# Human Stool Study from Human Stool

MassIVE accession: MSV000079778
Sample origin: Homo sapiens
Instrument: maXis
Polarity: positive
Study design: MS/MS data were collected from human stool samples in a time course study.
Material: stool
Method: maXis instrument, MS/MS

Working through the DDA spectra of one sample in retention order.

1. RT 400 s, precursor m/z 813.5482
124.081	0.18
133.088	0.24
144.077	0.18
177.112	0.19
271.164	0.17
335.235	0.16 "C24H31O+"
353.245	1.00 "C24H33O2+"
354.248	0.22
355.258	0.19
371.254	0.61
372.262	0.22
389.268	0.61 "C24H37O4+"
390.266	0.19
407.277	0.39
ID: Composition C48H77O10+; not identified further. Likely class: Steroids and steroid derivatives. Estimated probability 0.99.

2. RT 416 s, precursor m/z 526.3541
201.162	0.52 "C15H21+"
241.193	0.38 "C18H25+"
253.194	0.40 "C19H25+"
255.208	0.81 "C19H27+"
283.237	0.41
351.302	0.90 "C26H39+"
352.303	0.40
401.283	0.72 "C26H41OS+"
455.297	0.38 "C29H43O2S+"
472.323	1.00 "C29H46NO2S+"
473.315	0.40
490.331	0.90 "C29H48NO3S+"
491.327	0.44
508.339	0.44
ID: C29H52NO5S+; most likely C29H51NO5S as [M+H]+. No structure assigned. Likely class: Steroids and steroid derivatives. Estimated probability 0.94.

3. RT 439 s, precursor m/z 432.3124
105.072	0.63
147.117	0.55 "C11H15+"
149.134	0.73 "C11H17+"
159.117	0.79 "C12H15+"
161.134	0.56 "C12H17+"
163.113	0.56 "C11H15O+"
201.161	0.57
213.163	0.82 "C16H21+"
227.179	0.61 "C17H23+"
238.144	0.54 "C13H20NO3+"
321.260	0.78 "C24H33+"
339.269	0.67 "C24H35O+"
399.323	0.63
414.304	1.00 "C26H40NO3+"
ID: [M+H-H2O]+ of C26H43NO5: Glycoursodeoxycholic acid, CC(CCC(=O)NCC(=O)O)C1CCC2C3C(O)CC4CC(O)CCC4(C)C3CCC12C, or an isomer much like it. Likely class: Steroids and steroid derivatives. Estimated probability 0.93.
Chance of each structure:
Glycoursodeoxycholic acid, CC(CCC(=O)NCC(=O)O)C1CCC2C3C(O)CC4CC(O)CCC4(C)C3CCC12C as [M+H-H2O]+, p=0.20
CC(CCC(=O)NCC(=O)O)C1CCC2C3CC=C4CC(O)CCC4(C)C3CCC12C as [M+H]+, p=0.11
Glycohyodeoxycholic acid, CC(CCC(=O)NCC(=O)O)C1CCC2C3CC(O)C4CC(O)CCC4(C)C3CCC12C as [M+H-H2O]+, p=0.06
CC(CCC(=O)NCOC=O)C1CCC2C3C(O)CC4CC(O)CCC4(C)C3CCC12C as [M+H-H2O]+, p=0.04
other, p=0.59

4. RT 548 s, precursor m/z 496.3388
104.108	0.21 "C5H14NO+"
125.001	0.08 "C2H6O4P+"
166.062	0.02
184.073	1.00 "C5H15NO4P+"
185.076	0.06
258.111	0.03
313.272	0.09 "C19H37O3+"
478.329	0.03
479.333	0.03
496.339	0.20 "C24H51NO7P+ precursor"
ID: Composition C24H51NO7P+; not identified further. Likely class: Glycerophospholipids. Estimated probability 0.99.

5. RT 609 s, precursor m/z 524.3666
104.107	0.23 "C5H14NO+"
124.999	0.12 "C2H6O4P+"
163.009	0.02
166.063	0.02
173.017	0.03
184.072	1.00 "C5H15NO4P+"
185.075	0.09
258.111	0.05
285.278	0.02
301.141	0.05 "C11H26O7P+"
341.302	0.10 "C21H41O3+"
342.306	0.03
506.354	0.04
524.369	0.13 "C26H55NO7P+ precursor"
ID: Composition C26H55NO7P+; not identified further. Likely class: Glycerophospholipids. Estimated probability 1.00.

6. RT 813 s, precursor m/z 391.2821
108.040	0.07
133.101	0.06 "C10H13+"
149.024	1.00 "C8H5O3+"
150.028	0.35
163.112	0.06 "C11H15O+"
167.032	0.06 "C8H7O4+"
173.012	0.06
213.118	0.06
243.984	0.06
260.058	0.07
303.806	0.07
325.214	0.06 "C22H29O2+"
347.223	0.11 "C21H31O4+"
389.242	0.14
ID: Composition C24H39O4+; not identified further. Likely class: Benzene and substituted derivatives. Estimated probability 0.94.
